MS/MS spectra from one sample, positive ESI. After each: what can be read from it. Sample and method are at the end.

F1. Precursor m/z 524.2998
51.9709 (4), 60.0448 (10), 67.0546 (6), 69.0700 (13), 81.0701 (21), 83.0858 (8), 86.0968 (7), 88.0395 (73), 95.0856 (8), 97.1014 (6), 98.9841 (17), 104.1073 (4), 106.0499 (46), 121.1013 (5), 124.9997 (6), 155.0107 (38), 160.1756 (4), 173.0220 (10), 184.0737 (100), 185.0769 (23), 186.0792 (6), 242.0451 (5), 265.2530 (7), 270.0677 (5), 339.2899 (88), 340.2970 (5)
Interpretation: Lipid LPS 18:1 (C24H46NO9P, [M+H]+); chains and positions are not fixed. Elutes at 6.3 min.
Annotated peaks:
  339.2899 C21H39O3+
  265.2530 C18H33O+
  184.0737 C5H15NO4P+
  173.0220 C3H10O6P+
  155.0107 C3H8O5P+
  124.9997 C2H6O4P+
  121.1013 C9H13+
  106.0499 C3H8NO3+
  104.1073 C5H14NO+
  98.9841 H4O4P+
  97.1014 C7H13+
  95.0856 C7H11+
  88.0395 C3H6NO2+
  86.0968 C5H12N+
  83.0858 C6H11+
  81.0701 C6H9+
  69.0700 C5H9+
  67.0546 C5H7+
  60.0448 C2H6NO+

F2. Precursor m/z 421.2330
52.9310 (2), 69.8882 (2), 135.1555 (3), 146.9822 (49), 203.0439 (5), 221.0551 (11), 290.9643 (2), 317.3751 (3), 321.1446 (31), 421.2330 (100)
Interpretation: C18H39NaO7P+; most likely C18H39O7P as [M+Na]+. No structure assigned. Likely class: Organic phosphoric acids and derivatives. Elutes at 6.4 min.
Possible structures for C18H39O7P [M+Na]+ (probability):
  Tri(butoxyethyl)phosphate, CCCCOCCOP(=O)(OCCOCCCC)OCCOCCCC, p=0.17
  other, p=0.83
Annotated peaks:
  421.2330 C18H39NaO7P+ precursor
  321.1446 C12H27NaO6P+
  221.0551 C6H15NaO5P+
  203.0439 C6H13NaO4P+
  146.9822 C2H5NaO4P+

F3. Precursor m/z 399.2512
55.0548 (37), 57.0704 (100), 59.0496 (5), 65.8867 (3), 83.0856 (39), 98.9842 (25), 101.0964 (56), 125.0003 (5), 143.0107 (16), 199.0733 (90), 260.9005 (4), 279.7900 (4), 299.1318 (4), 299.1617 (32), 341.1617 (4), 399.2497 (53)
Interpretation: Tri(butoxyethyl)phosphate, CCCCOCCOP(=O)(OCCOCCCC)OCCOCCCC; C18H39O7P, [M+H]+. No standard was run. Likely class: Organic phosphoric acids and derivatives. Elutes at 6.4 min.
Possible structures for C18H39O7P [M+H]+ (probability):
  Tri(butoxyethyl)phosphate, CCCCOCCOP(=O)(OCCOCCCC)OCCOCCCC, p=0.97
  other, p=0.03
Annotated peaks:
  399.2497 C18H40O7P+ precursor
  299.1617 C12H28O6P+ (*OP(=O)(OCCOCCCC)OCCOCCCC)
  199.0733 C6H16O5P+
  143.0107 C2H8O5P+
  125.0003 C2H6O4P+
  101.0964 C6H13O+ (*CCOCCCC)
  98.9842 H4O4P+
  83.0856 C6H11+
  59.0496 C3H7O+
  57.0704 C4H9+ (*CCCC)
  55.0548 C4H7+

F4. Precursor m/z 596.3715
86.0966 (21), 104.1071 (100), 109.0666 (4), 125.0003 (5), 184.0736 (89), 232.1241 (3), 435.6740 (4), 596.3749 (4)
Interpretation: LPC 24:6, C32H54NO7P, [M+H]+; lysophosphatidylcholine by its class-specific fragments. Elutes at 6.5 min.
Annotated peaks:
  596.3749 C32H55NO7P+ precursor
  184.0736 C5H15NO4P+
  125.0003 C2H6O4P+
  104.1071 C5H14NO+
  86.0966 C5H12N+

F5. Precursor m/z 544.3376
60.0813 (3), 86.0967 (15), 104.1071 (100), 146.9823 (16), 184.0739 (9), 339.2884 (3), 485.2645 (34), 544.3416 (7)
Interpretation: [M+Na]+ of LPC 18:1, C26H52NO7P; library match, given at the level the spectrum supports. Compound class: lysophosphatidylcholine. Elutes at 6.5 min.
Annotated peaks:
  544.3416 C26H52NNaO7P+ precursor
  485.2645 C23H43NaO7P+ loss of C3H9N
  146.9823 C2H5NaO4P+
  104.1071 C5H14NO+
  86.0967 C5H12N+

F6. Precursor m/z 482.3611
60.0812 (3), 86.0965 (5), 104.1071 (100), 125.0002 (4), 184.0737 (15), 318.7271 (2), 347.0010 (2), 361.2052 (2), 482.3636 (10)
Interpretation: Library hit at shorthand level: LPC O-16:0 | C24H52NO6P | [M+H]+. Belongs to ether lysophosphatidylcholine. Elutes at 6.5 min.
Annotated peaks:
  482.3636 C24H53NO6P+ precursor
  184.0737 C5H15NO4P+
  125.0002 C2H6O4P+
  104.1071 C5H14NO+
  86.0965 C5H12N+
  60.0812 C3H10N+

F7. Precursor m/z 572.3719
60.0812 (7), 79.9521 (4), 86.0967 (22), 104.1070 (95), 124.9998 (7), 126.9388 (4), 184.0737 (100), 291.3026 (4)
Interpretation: Lipid: LPC 22:4 (C30H54NO7P, [M+H]+). The chain is known only by its carbons and double bonds. Elutes at 6.5 min.
Annotated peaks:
  184.0737 C5H15NO4P+
  124.9998 C2H6O4P+
  104.1070 C5H14NO+
  86.0967 C5H12N+
  60.0812 C3H10N+

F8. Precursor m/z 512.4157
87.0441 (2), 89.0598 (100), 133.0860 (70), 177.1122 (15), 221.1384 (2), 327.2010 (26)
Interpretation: C26H58NO8+; most likely C26H54O8 as [M+NH4]+. No structure assigned. Likely class: Organooxygen compounds. Elutes at 6.8 min.
Possible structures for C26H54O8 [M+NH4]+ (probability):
  Dodecylheptaglycol, CCCCCCCCCCCCOCCOCCOCCOCCOCCOCCOCCO, p=0.30
  CCCCCCCCCCC(C)OCCOCCOCCOCCOCCOCCOCCO (in silico), p=0.05
  other, p=0.65
Annotated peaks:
  327.2010 C14H31O8+
  177.1122 C8H17O4+
  133.0860 C6H13O3+
  89.0598 C4H9O2+

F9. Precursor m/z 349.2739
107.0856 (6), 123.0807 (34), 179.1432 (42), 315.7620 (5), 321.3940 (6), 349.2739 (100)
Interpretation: Composition C22H37O3+; not identified further. Elutes at 6.9 min.
Possible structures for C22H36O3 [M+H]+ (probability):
  12,15-Epoxy-13,14-dimethyleicosa-10,12,14-trienoic acid, CCCCCc1oc(C=CCCCCCCCCC(=O)O)c(C)c1C, p=0.33
  CCCCC(C)C=CC1C2CC(=O)C(CCCCCCC(=O)OC)C12, p=0.07
  CCC(O)(C=CCC(C)C1=CCC2C(OC(C)=O)CCCC12C)CC, p=0.06
  other, p=0.54
Annotated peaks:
  349.2739 C22H37O3+ precursor
  179.1432 C12H19O+
  123.0807 C8H11O+
  107.0856 C8H11+

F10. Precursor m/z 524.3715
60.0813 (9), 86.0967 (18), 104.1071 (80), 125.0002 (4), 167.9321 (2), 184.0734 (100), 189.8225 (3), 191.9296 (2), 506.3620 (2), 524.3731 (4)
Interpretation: LPC 18:0, C26H54NO7P, [M+H]+; lysophosphatidylcholine by its class-specific fragments. Elutes at 7.0 min.
Annotated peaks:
  524.3731 C26H55NO7P+ precursor
  184.0734 C5H15NO4P+
  104.1071 C5H14NO+
  86.0967 C5H12N+
  60.0813 C3H10N+

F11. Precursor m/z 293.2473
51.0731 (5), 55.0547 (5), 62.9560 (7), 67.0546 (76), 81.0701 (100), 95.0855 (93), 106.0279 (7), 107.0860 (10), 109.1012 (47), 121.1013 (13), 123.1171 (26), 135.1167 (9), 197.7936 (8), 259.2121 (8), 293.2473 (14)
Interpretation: Composition C19H33O2+; not identified further. Likely class: Fatty Acyls. Elutes at 7.1 min.
Annotated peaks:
  293.2473 C19H33O2+ precursor
  135.1167 C10H15+
  123.1171 C9H15+
  121.1013 C9H13+
  109.1012 C8H13+
  107.0860 C8H11+
  95.0855 C7H11+
  81.0701 C6H9+
  67.0546 C5H7+
  55.0547 C4H7+

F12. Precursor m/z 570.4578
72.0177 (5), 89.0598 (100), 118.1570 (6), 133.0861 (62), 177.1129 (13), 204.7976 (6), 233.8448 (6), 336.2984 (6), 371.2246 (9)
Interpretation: C29H64NO9+; most likely C29H60O9 as [M+NH4]+. No structure assigned. Likely class: Organooxygen compounds. Elutes at 7.1 min.
Possible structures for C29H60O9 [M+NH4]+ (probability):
  CCCCCCCCCCCC(C)OCCOCCOCCOCCOCCOCCOCCOCCO, p=0.26
  CCCCCCCCCCCCCOCCOCCOCCOCCOCCOCCOCCOCCO, p=0.14
  CCCCCCCCCCC(CC)OCCOCCOCCOCCOCCOCCOCCOCCO (in silico), p=0.04
  CCCCCCC(CCCCCC)OCCOCCOCCOCCOCCOCCOCCOCCO (in silico), p=0.03
  other, p=0.53
Annotated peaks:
  177.1129 C8H17O4+
  133.0861 C6H13O3+
  89.0598 C4H9O2+

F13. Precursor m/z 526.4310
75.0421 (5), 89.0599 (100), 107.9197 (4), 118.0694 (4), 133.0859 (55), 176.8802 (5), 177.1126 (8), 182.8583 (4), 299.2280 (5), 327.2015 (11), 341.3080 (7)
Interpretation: C27H60NO8+; most likely C27H56O8 as [M+NH4]+. No structure assigned. Likely class: Organooxygen compounds. Elutes at 7.1 min.
Possible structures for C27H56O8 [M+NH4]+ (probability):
  CCCCCCCCCCCCCOCCOCCOCCOCCOCCOCCOCCO, p=0.19
  CCCCCCCCCCCC(C)OCCOCCOCCOCCOCCOCCOCCO (in silico), p=0.10
  other, p=0.71
Annotated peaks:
  327.2015 C14H31O8+

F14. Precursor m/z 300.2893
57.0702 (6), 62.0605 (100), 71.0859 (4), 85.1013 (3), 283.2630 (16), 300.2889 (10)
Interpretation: Putatively Palmitoylethanolamide (C18H37NO2, [M+H]+): C(CCCCCCCCCCC)CCCC(=O)NCCO Lipid shorthand: NAE 16:0. Branching and double-bond position are not determined by this spectrum. Compound class: Organic acids and derivatives > Carboximidic acids and derivatives. Elutes at 7.1 min.
Annotated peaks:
  300.2889 C18H38NO2+ precursor
  283.2630 C18H35O2+ loss of NH3
  85.1013 C6H13+
  71.0859 C5H11+
  62.0605 C2H8NO+
  57.0702 C4H9+

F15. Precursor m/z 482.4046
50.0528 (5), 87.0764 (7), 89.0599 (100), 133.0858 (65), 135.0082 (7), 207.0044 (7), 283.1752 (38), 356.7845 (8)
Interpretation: C25H56NO7+; most likely C25H52O7 as [M+NH4]+. No structure assigned. Likely class: Organooxygen compounds. Elutes at 7.2 min.
Possible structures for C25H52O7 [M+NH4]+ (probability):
  CCCCCCCCCCCCCOCCOCCOCCOCCOCCOCCO, p=0.28
  CCCCCCCCCCCC(C)OCCOCCOCCOCCOCCOCCO (in silico), p=0.06
  other, p=0.66
Annotated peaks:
  283.1752 C12H27O7+

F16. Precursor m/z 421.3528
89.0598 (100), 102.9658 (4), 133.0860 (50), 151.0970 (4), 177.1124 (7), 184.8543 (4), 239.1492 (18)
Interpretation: C23H49O6+; most likely C23H48O6 as [M+H]+. No structure assigned. Likely class: Organooxygen compounds. Elutes at 7.2 min.
Possible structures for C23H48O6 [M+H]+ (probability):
  2-[2-[2-[2-(2-tridecoxyethoxy)ethoxy]ethoxy]ethoxy]ethanol, CCCCCCCCCCCCCOCCOCCOCCOCCOCCO, p=0.16
  CCCCCCCCCCCC(C)OCCOCCOCCOCCOCCO (in silico), p=0.08
  other, p=0.76
Annotated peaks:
  239.1492 C10H23O6+

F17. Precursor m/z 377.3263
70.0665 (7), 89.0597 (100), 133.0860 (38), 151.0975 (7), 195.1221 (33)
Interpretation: C21H45O5+; most likely C21H44O5 as [M+H]+. No structure assigned. Likely class: Organooxygen compounds. Elutes at 7.2 min.
Possible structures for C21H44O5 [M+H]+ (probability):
  2-[2-[2-(2-tridecoxyethoxy)ethoxy]ethoxy]ethanol, CCCCCCCCCCCCCOCCOCCOCCOCCO, p=0.46
  other, p=0.54
Annotated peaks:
  195.1221 C8H19O5+
  151.0975 C6H15O4+

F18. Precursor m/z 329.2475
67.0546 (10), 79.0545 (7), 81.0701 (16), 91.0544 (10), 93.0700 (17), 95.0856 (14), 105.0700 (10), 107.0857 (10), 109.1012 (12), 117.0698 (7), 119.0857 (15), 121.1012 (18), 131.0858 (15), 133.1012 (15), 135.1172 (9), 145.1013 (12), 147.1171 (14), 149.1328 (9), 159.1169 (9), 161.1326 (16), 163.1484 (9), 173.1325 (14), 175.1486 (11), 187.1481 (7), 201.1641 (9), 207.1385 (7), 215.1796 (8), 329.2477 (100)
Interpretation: Composition C22H33O2+; not identified further. Likely class: Fatty Acyls. Elutes at 7.5 min.
Annotated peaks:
  329.2477 C22H33O2+ precursor
  215.1796 C16H23+
  207.1385 C13H19O2+
  201.1641 C15H21+
  187.1481 C14H19+
  175.1486 C13H19+
  173.1325 C13H17+
  163.1484 C12H19+
  161.1326 C12H17+
  159.1169 C12H15+
  149.1328 C11H17+
  147.1171 C11H15+
  145.1013 C11H13+
  135.1172 C10H15+
  133.1012 C10H13+
  131.0858 C10H11+
  121.1012 C9H13+
  119.0857 C9H11+
  117.0698 C9H9+
  109.1012 C8H13+
  107.0857 C8H11+
  105.0700 C8H9+
  95.0856 C7H11+
  93.0700 C7H9+
  91.0544 C7H7+
  81.0701 C6H9+
  79.0545 C6H7+
  67.0546 C5H7+

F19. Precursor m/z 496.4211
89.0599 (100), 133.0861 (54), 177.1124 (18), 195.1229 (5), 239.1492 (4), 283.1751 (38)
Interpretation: C26H58NO7+; most likely C26H54O7 as [M+NH4]+. No structure assigned. Likely class: Organooxygen compounds. Elutes at 7.5 min.
Possible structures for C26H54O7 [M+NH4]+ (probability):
  3,6,9,12,15,18-Hexaoxadotriacontan-1-ol, CCCCCCCCCCCCCCOCCOCCOCCOCCOCCOCCO, p=0.30
  CCCCCCCCCCCCC(C)OCCOCCOCCOCCOCCOCCO (in silico), p=0.07
  other, p=0.63
Annotated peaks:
  283.1751 C12H27O7+
  195.1229 C8H19O5+

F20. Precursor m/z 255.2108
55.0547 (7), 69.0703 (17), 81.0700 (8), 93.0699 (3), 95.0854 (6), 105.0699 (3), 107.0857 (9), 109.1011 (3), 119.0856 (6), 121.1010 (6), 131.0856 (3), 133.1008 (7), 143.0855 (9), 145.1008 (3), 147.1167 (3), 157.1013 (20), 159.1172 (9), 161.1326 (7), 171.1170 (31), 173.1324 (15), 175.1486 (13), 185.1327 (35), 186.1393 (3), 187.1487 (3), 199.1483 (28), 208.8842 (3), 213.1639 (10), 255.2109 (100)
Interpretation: Composition C19H27+; not identified further. Elutes at 7.6 min.
Annotated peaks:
  255.2109 C19H27+ precursor
  213.1639 C16H21+ loss of C3H6
  199.1483 C15H19+ loss of C4H8
  187.1487 C14H19+ loss of C5H8
  185.1327 C14H17+ loss of C5H10
  175.1486 C13H19+ loss of C6H8
  173.1324 C13H17+ loss of C6H10
  171.1170 C13H15+ loss of C6H12
  161.1326 C12H17+ loss of C7H10
  159.1172 C12H15+ loss of C7H12
  157.1013 C12H13+ loss of C7H14
  147.1167 C11H15+
  145.1008 C11H13+
  143.0855 C11H11+
  133.1008 C10H13+
  131.0856 C10H11+
  121.1010 C9H13+
  119.0856 C9H11+
  109.1011 C8H13+
  107.0857 C8H11+
  105.0699 C8H9+
  95.0854 C7H11+
  93.0699 C7H9+
  81.0700 C6H9+
  69.0703 C5H9+
  55.0547 C4H7+

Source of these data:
Organism: Mus musculus
Acquired on: Q Exactive
Extract: methanol-water (1:1)
Material: liver
Method: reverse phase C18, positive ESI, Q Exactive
Dataset: ABX 3D Mouse Plates 1-16
Accession: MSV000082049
